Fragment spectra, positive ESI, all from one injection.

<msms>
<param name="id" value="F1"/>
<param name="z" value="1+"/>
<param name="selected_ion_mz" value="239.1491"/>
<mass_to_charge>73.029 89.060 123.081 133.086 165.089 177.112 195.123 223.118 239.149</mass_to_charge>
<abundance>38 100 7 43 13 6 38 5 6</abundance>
<ion>"C3H5O2+" "C4H9O2+" "C8H11O+" "C6H13O3+" "" "C8H17O4+ (C2H6O2 lost)" "C8H19O5+ (C2H4O lost)" "C9H19O6+ (CH4 lost)" "precursor"</ion>
</msms>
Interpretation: Composition C10H23O6+; not identified further. Likely class: Organooxygen compounds. May be an in-source fragment. RT 4.1 min.

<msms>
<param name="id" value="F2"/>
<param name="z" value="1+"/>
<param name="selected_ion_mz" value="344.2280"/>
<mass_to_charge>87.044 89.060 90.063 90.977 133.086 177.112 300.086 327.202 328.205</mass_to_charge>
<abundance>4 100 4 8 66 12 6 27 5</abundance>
<ion>"C4H7O2+" "C4H9O2+ (piece *CCOCCO)" "" "" "C6H13O3+ (piece *CCOCCOCCO)" "C8H17O4+ (piece *CCOCCOCCOCCO)" "" "C14H31O8+ (NH3 lost)" ""</ion>
</msms>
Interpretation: Best structure, with high confidence: heptaethylene glycol, OCCOCCOCCOCCOCCOCCOCCO (C14H30O8, [M+NH4]+). Likely class: Organooxygen compounds. RT 4.2 min.
Ranked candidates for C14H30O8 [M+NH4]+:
- heptaethylene glycol, OCCOCCOCCOCCOCCOCCOCCO: 95%
- something else: 5%

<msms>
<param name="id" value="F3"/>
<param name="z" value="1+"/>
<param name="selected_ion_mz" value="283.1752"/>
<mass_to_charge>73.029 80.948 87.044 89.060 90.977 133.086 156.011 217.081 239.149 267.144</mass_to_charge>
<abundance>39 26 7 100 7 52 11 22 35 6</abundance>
<ion>"" "" "C4H7O2+" "C4H9O2+" "" "C6H13O3+" "" "" "C10H23O6+ (C2H4O lost)" ""</ion>
</msms>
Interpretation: Tentative: Hexaethylene glycol (C12H26O7, [M+H]+), OCCOCCOCCOCCOCCOCCO, or a close isomer. Compound class: Organooxygen compounds. RT 4.2 min.

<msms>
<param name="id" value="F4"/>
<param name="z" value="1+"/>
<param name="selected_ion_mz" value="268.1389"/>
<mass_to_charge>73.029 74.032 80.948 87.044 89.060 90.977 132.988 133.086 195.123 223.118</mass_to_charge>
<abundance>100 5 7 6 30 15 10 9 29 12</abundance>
<ion>"C3H5O2+" "" "" "C4H7O2+" "C4H9O2+" "" "" "C6H13O3+" "C8H19O5+ (C2H3NO2 lost)" "C9H19O6+ (CH3NO lost)"</ion>
</msms>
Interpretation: Likely formula C10H18O7 ([M+NH4]+, ion C10H22NO7+). Likely class: Carboxylic acids and derivatives. RT 4.3 min.
Ranked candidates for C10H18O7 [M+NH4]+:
- 2-[2-[2-(2-formyloxyethoxy)ethoxy]ethoxy]ethyl formate, O=COCCOCCOCCOCCOC=O: 39%
- O=CC(=O)OCCOCCOCCOCCO (in silico): 6%
- something else: 55%

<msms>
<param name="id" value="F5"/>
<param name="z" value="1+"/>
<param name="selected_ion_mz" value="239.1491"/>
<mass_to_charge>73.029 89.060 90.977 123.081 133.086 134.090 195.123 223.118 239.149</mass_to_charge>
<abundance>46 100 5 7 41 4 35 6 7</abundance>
<ion>"C3H5O2+" "C4H9O2+" "" "C8H11O+" "C6H13O3+" "" "C8H19O5+ (C2H4O lost)" "C9H19O6+ (CH4 lost)" "precursor"</ion>
</msms>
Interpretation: Composition C10H23O6+; not identified further. Likely class: Organooxygen compounds. May be an in-source fragment. RT 4.3 min.

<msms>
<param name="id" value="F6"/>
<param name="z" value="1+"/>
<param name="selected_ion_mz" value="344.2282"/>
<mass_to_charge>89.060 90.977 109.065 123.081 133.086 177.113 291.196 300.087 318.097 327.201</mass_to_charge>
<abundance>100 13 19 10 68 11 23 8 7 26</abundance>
<ion>"C4H9O2+ (piece *CCOCCO)" "" "C7H9O+" "C8H11O+" "C6H13O3+ (piece *CCOCCOCCO)" "C8H17O4+ (piece *CCOCCOCCOCCO)" "" "" "" "C14H31O8+ (NH3 lost)"</ion>
</msms>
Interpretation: Best structure, with high confidence: heptaethylene glycol, OCCOCCOCCOCCOCCOCCOCCO (C14H30O8, [M+NH4]+). Likely class: Organooxygen compounds. RT 4.3 min.
Ranked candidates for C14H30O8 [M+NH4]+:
- heptaethylene glycol, OCCOCCOCCOCCOCCOCCOCCO: 90%
- something else: 10%

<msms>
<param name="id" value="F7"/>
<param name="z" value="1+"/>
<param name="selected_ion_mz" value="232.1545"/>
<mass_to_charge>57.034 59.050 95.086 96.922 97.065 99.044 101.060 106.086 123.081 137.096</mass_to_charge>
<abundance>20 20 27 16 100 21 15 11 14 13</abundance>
<ion>"C3H5O+" "C3H7O+" "C7H11+" "" "C6H9O+" "C5H7O2+" "C5H9O2+" "" "C8H11O+" "C9H13O+ (C2H9NO3 lost)"</ion>
</msms>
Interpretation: Likely formula C11H18O4 ([M+NH4]+, ion C11H22NO4+). RT 4.4 min.

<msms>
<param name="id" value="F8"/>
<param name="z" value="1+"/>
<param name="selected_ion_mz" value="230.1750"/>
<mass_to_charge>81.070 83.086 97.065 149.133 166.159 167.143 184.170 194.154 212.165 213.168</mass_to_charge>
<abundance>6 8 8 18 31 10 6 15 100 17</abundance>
<ion>"C6H9+" "C6H11+" "C6H9O+" "C11H17+ (CH7NO3 lost)" "C11H20N+ (CH2O2 + H2O lost)" "C11H19O+ (CH5NO2 lost)" "C11H22NO+ (CH2O2 lost)" "C12H20NO+ (2 H2O lost)" "C12H22NO2+ (H2O lost)" ""</ion>
</msms>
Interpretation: Likely formula C12H23NO3 ([M+H]+, ion C12H24NO3+). Likely class: Fatty Acyls. RT 4.5 min.
Ranked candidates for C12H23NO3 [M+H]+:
- 12-amino-12-oxododecanoic acid, NC(=O)CCCCCCCCCCC(=O)O (in silico): 21%
- something else: 79%

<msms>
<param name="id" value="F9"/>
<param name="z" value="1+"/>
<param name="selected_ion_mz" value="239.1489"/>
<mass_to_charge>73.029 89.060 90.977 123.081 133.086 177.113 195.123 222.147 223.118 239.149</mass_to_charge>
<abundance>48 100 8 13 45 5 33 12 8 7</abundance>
<ion>"C3H5O2+" "C4H9O2+" "" "C8H11O+" "C6H13O3+" "C8H17O4+ (C2H6O2 lost)" "C8H19O5+ (C2H4O lost)" "" "C9H19O6+ (CH4 lost)" "precursor"</ion>
</msms>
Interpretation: Composition C10H23O6+; not identified further. Likely class: Organooxygen compounds. May be an in-source fragment. RT 4.5 min.

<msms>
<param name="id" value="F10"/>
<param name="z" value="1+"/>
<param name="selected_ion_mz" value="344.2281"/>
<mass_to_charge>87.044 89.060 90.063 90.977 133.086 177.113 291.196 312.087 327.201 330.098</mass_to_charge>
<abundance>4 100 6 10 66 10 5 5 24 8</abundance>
<ion>"C4H7O2+" "C4H9O2+ (piece *CCOCCO)" "" "" "C6H13O3+ (piece *CCOCCOCCO)" "C8H17O4+ (piece *CCOCCOCCOCCO)" "" "" "C14H31O8+ (NH3 lost)" ""</ion>
</msms>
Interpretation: Best structure, with high confidence: heptaethylene glycol, OCCOCCOCCOCCOCCOCCOCCO (C14H30O8, [M+NH4]+). Likely class: Organooxygen compounds. RT 4.5 min.
Ranked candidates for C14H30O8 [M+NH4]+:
- heptaethylene glycol, OCCOCCOCCOCCOCCOCCOCCO: 93%
- something else: 7%

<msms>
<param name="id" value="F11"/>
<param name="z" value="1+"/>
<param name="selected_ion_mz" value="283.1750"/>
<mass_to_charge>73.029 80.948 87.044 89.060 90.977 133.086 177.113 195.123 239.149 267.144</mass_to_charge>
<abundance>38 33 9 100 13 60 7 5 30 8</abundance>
<ion>"" "" "C4H7O2+" "C4H9O2+" "" "C6H13O3+" "C8H17O4+" "C8H19O5+ (C4H8O2 lost)" "C10H23O6+ (C2H4O lost)" ""</ion>
</msms>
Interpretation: Formula C12H26O7, ion [M+H]+. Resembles Hexaethylene glycol (OCCOCCOCCOCCOCCOCCO) but not peak for peak; possibly an isomer. Class: Organic oxygen compounds / Organooxygen compounds. RT 4.5 min.

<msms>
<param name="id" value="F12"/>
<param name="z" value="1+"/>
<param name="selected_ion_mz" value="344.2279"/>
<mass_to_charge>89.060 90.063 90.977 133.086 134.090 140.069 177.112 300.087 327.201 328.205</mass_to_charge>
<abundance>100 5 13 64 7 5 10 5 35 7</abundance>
<ion>"C4H9O2+ (piece *CCOCCO)" "" "" "C6H13O3+ (piece *CCOCCOCCO)" "" "" "C8H17O4+ (piece *CCOCCOCCOCCO)" "" "C14H31O8+ (NH3 lost)" ""</ion>
</msms>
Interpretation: Best structure, with high confidence: heptaethylene glycol, OCCOCCOCCOCCOCCOCCOCCO (C14H30O8, [M+NH4]+). Likely class: Organooxygen compounds. RT 4.7 min.
Ranked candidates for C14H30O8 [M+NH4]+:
- heptaethylene glycol, OCCOCCOCCOCCOCCOCCOCCO: 93%
- something else: 7%

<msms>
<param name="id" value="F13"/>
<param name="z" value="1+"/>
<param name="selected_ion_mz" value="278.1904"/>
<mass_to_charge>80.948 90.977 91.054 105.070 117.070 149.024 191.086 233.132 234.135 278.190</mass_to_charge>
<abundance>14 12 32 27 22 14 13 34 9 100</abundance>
<ion>"" "" "C7H7+" "C8H9+" "C9H9+" "" "C15H11+ (C5H13N lost)" "C18H17+ (C2H7N lost)" "" "precursor"</ion>
</msms>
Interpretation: Composition C20H24N+; not identified further. Likely class: Dibenzocycloheptenes. RT 4.8 min.

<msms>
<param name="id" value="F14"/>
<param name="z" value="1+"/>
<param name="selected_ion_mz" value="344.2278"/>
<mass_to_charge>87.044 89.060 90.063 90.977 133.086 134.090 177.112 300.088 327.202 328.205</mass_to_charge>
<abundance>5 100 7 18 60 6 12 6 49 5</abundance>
<ion>"C4H7O2+" "C4H9O2+ (piece *CCOCCO)" "" "" "C6H13O3+ (piece *CCOCCOCCO)" "" "C8H17O4+ (piece *CCOCCOCCOCCO)" "" "C14H31O8+ (NH3 lost)" ""</ion>
</msms>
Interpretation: Best structure, with high confidence: heptaethylene glycol, OCCOCCOCCOCCOCCOCCOCCO (C14H30O8, [M+NH4]+). Likely class: Organooxygen compounds. RT 4.9 min.
Ranked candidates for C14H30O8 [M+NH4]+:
- heptaethylene glycol, OCCOCCOCCOCCOCCOCCOCCO: 93%
- something else: 7%

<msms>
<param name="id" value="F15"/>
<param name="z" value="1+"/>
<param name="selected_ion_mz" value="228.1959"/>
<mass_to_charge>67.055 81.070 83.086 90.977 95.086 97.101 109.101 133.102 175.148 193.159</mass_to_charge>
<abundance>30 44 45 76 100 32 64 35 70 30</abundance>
<ion>"C5H7+" "C6H9+" "C6H11+" "" "C7H11+" "C7H13+" "C8H13+" "C10H13+ (C3H13NO2 lost)" "C13H19+ (2 H2O + NH3 lost)" "C13H21O+ (H2O + NH3 lost)"</ion>
</msms>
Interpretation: Composition C13H26NO2+; not identified further. RT 5.0 min.

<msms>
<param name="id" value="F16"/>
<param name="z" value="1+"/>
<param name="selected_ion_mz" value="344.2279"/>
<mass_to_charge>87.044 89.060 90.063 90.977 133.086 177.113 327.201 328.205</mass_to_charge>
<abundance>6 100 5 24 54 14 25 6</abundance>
<ion>"C4H7O2+" "C4H9O2+ (piece *CCOCCO)" "" "" "C6H13O3+ (piece *CCOCCOCCO)" "C8H17O4+ (piece *CCOCCOCCOCCO)" "C14H31O8+ (NH3 lost)" ""</ion>
</msms>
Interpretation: Best structure, with high confidence: heptaethylene glycol, OCCOCCOCCOCCOCCOCCOCCO (C14H30O8, [M+NH4]+). Likely class: Organooxygen compounds. RT 5.1 min.
Ranked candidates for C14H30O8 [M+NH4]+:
- heptaethylene glycol, OCCOCCOCCOCCOCCOCCOCCO: 94%
- something else: 6%

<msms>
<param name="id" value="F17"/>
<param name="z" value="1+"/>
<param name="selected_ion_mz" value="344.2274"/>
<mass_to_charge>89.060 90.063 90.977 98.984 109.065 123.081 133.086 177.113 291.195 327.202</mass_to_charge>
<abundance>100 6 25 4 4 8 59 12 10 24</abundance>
<ion>"C4H9O2+ (piece *CCOCCO)" "" "" "" "C7H9O+" "C8H11O+" "C6H13O3+ (piece *CCOCCOCCO)" "C8H17O4+ (piece *CCOCCOCCOCCO)" "" "C14H31O8+ (NH3 lost)"</ion>
</msms>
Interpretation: Best structure, with high confidence: heptaethylene glycol, OCCOCCOCCOCCOCCOCCOCCO (C14H30O8, [M+NH4]+). Likely class: Organooxygen compounds. RT 5.3 min.
Ranked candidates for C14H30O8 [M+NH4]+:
- heptaethylene glycol, OCCOCCOCCOCCOCCOCCOCCO: 92%
- something else: 8%

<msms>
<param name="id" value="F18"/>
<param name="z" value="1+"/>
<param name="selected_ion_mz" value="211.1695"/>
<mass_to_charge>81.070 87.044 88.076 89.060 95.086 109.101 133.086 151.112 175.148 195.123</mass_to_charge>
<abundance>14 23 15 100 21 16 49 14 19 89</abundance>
<ion>"C6H9+" "C4H7O2+" "" "" "C7H11+" "C8H13+" "" "C10H15O+ (C3H8O lost)" "C13H19+ (2 H2O lost)" ""</ion>
</msms>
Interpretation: Likely formula C13H22O2 ([M+H]+, ion C13H23O2+). RT 5.3 min.

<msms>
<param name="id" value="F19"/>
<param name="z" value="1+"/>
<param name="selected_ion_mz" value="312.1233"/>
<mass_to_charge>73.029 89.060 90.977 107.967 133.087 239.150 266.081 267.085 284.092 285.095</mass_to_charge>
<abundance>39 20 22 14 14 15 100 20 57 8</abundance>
<ion>"C3H5O2+" "" "" "" "" "" "C16H12NO3+ (C2H6O lost)" "" "C16H14NO4+ (C2H4 lost)" ""</ion>
</msms>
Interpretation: Likely formula C18H17NO4 ([M+H]+, ion C18H18NO4+). RT 5.3 min.

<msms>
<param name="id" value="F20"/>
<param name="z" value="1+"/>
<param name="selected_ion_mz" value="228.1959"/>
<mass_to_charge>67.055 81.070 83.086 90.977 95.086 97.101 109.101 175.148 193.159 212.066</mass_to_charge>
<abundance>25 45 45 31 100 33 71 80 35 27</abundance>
<ion>"C5H7+" "C6H9+" "C6H11+" "" "C7H11+" "C7H13+" "C8H13+" "C13H19+ (2 H2O + NH3 lost)" "C13H21O+ (H2O + NH3 lost)" ""</ion>
</msms>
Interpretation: Composition C13H26NO2+; not identified further. Likely class: Fatty Acyls. RT 5.4 min.

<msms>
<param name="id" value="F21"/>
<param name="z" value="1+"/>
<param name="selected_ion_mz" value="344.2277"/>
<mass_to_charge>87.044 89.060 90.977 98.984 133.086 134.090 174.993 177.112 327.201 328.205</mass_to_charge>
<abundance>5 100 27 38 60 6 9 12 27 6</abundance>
<ion>"C4H7O2+" "C4H9O2+ (piece *CCOCCO)" "" "" "C6H13O3+ (piece *CCOCCOCCO)" "" "" "C8H17O4+ (piece *CCOCCOCCOCCO)" "C14H31O8+ (NH3 lost)" ""</ion>
</msms>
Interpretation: Best structure, with high confidence: heptaethylene glycol, OCCOCCOCCOCCOCCOCCOCCO (C14H30O8, [M+NH4]+). Likely class: Organooxygen compounds. RT 5.7 min.
Ranked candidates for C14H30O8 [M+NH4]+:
- heptaethylene glycol, OCCOCCOCCOCCOCCOCCOCCO: 94%
- something else: 6%

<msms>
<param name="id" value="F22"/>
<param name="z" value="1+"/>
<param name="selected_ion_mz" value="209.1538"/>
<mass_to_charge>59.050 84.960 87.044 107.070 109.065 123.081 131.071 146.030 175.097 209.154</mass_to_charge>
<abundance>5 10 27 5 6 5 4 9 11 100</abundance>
<ion>"C3H7O+" "" "C4H7O2+" "" "C7H9O+" "C8H11O+ (C5H10O lost)" "" "" "" "precursor"</ion>
</msms>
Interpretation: Composition C13H21O2+; not identified further. RT 5.7 min.
Ranked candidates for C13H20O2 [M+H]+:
- CC(=O)C=CC12OC1(C)CCCC2(C)C: 30%
- CC(C)COC(=O)C1(C)CC2C=CC1C2: 6%
- butyl 2-methylbicyclo[2.2.1]hept-5-ene-2-carboxylate, CCCCOC(=O)C1(C)CC2C=CC1C2: 4%
- something else: 60%

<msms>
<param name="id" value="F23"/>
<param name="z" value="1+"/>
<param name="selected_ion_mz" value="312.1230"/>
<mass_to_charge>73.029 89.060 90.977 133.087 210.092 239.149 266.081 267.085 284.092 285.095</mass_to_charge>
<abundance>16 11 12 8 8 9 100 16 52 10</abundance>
<ion>"C3H5O2+" "" "" "" "C14H12NO+" "" "C16H12NO3+ (C2H6O lost)" "" "C16H14NO4+ (C2H4 lost)" ""</ion>
</msms>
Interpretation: Likely formula C18H17NO4 ([M+H]+, ion C18H18NO4+). RT 5.7 min.

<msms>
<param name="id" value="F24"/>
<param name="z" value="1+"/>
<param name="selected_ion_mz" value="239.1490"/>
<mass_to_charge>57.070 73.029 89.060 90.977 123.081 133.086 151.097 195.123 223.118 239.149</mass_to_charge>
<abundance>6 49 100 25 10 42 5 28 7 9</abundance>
<ion>"C4H9+" "C3H5O2+" "C4H9O2+" "" "C8H11O+" "C6H13O3+" "C6H15O4+ (C4H8O2 lost)" "C8H19O5+ (C2H4O lost)" "C9H19O6+ (CH4 lost)" "precursor"</ion>
</msms>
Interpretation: Composition C10H23O6+; not identified further. Likely class: Organooxygen compounds. May be an in-source fragment. RT 5.7 min.

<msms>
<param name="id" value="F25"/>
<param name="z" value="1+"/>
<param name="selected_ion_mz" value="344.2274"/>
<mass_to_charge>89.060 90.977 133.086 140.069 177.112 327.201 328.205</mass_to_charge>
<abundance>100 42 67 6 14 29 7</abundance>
<ion>"C4H9O2+ (piece *CCOCCO)" "" "C6H13O3+ (piece *CCOCCOCCO)" "" "C8H17O4+ (piece *CCOCCOCCOCCO)" "C14H31O8+ (NH3 lost)" ""</ion>
</msms>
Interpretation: Best structure, with high confidence: heptaethylene glycol, OCCOCCOCCOCCOCCOCCOCCO (C14H30O8, [M+NH4]+). Likely class: Organooxygen compounds. RT 5.9 min.
Ranked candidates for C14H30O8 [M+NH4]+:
- heptaethylene glycol, OCCOCCOCCOCCOCCOCCOCCO: 93%
- something else: 7%

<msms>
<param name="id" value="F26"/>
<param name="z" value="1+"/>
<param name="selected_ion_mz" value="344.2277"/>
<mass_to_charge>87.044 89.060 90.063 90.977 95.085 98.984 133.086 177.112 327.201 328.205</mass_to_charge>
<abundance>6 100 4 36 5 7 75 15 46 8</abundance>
<ion>"C4H7O2+" "C4H9O2+ (piece *CCOCCO)" "" "" "C7H11+" "" "C6H13O3+ (piece *CCOCCOCCO)" "C8H17O4+ (piece *CCOCCOCCOCCO)" "C14H31O8+ (NH3 lost)" ""</ion>
</msms>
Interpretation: Best structure, with high confidence: heptaethylene glycol, OCCOCCOCCOCCOCCOCCOCCO (C14H30O8, [M+NH4]+). Likely class: Organooxygen compounds. RT 6.0 min.
Ranked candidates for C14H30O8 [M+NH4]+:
- heptaethylene glycol, OCCOCCOCCOCCOCCOCCOCCO: 92%
- something else: 8%

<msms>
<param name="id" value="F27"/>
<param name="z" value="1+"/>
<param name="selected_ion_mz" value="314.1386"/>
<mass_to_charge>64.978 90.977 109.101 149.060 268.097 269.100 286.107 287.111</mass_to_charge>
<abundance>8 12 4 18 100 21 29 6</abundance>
<ion>"" "" "C8H13+" "C9H9O2+" "C16H14NO3+ (C2H6O lost)" "" "C16H16NO4+ (C2H4 lost)" ""</ion>
</msms>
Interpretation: Best structure, with high confidence: Coumarin 314, CCOC(=O)c1cc2cc3c4c(c2oc1=O)CCCN4CCC3 (C18H19NO4, [M+H]+). Likely class: Coumarins and derivatives. RT 6.1 min.
Ranked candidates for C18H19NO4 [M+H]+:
- Coumarin 314, CCOC(=O)c1cc2cc3c4c(c2oc1=O)CCCN4CCC3: 92%
- something else: 8%

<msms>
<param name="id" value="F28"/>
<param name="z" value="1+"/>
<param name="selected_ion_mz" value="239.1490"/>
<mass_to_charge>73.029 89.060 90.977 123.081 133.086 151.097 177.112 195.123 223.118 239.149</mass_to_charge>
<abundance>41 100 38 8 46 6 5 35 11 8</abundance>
<ion>"C3H5O2+" "C4H9O2+" "" "C8H11O+" "C6H13O3+" "C6H15O4+ (C4H8O2 lost)" "C8H17O4+ (C2H6O2 lost)" "C8H19O5+ (C2H4O lost)" "C9H19O6+ (CH4 lost)" "precursor"</ion>
</msms>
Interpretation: Composition C10H23O6+; not identified further. Likely class: Organooxygen compounds. May be an in-source fragment. RT 6.1 min.

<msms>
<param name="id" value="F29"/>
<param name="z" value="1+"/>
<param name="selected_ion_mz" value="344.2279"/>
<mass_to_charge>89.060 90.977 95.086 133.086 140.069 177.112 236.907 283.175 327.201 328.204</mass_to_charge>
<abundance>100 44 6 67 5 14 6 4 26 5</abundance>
<ion>"C4H9O2+ (piece *CCOCCO)" "" "C7H11+" "C6H13O3+ (piece *CCOCCOCCO)" "" "C8H17O4+ (piece *CCOCCOCCOCCO)" "" "C12H27O7+ (piece *OCCOCCOCCOCCOCCOCCO)" "C14H31O8+ (NH3 lost)" ""</ion>
</msms>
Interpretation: Best structure, with high confidence: heptaethylene glycol, OCCOCCOCCOCCOCCOCCOCCO (C14H30O8, [M+NH4]+). Likely class: Organooxygen compounds. RT 6.2 min.
Ranked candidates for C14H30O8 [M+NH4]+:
- heptaethylene glycol, OCCOCCOCCOCCOCCOCCOCCO: 93%
- something else: 7%

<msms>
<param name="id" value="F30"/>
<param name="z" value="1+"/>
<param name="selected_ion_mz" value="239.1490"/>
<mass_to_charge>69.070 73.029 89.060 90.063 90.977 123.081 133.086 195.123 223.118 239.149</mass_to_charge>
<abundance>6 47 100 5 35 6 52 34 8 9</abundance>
<ion>"C5H9+" "C3H5O2+" "C4H9O2+" "" "" "C8H11O+" "C6H13O3+" "C8H19O5+ (C2H4O lost)" "C9H19O6+ (CH4 lost)" "precursor"</ion>
</msms>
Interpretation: Composition C10H23O6+; not identified further. Likely class: Organooxygen compounds. May be an in-source fragment. RT 6.3 min.

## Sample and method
Acquired on: Q Exactive
Study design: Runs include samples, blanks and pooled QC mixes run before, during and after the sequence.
Run type: pooled QC
Method: start of sequence
Title: Laboratory UC Berkeley Metabolomics
Repository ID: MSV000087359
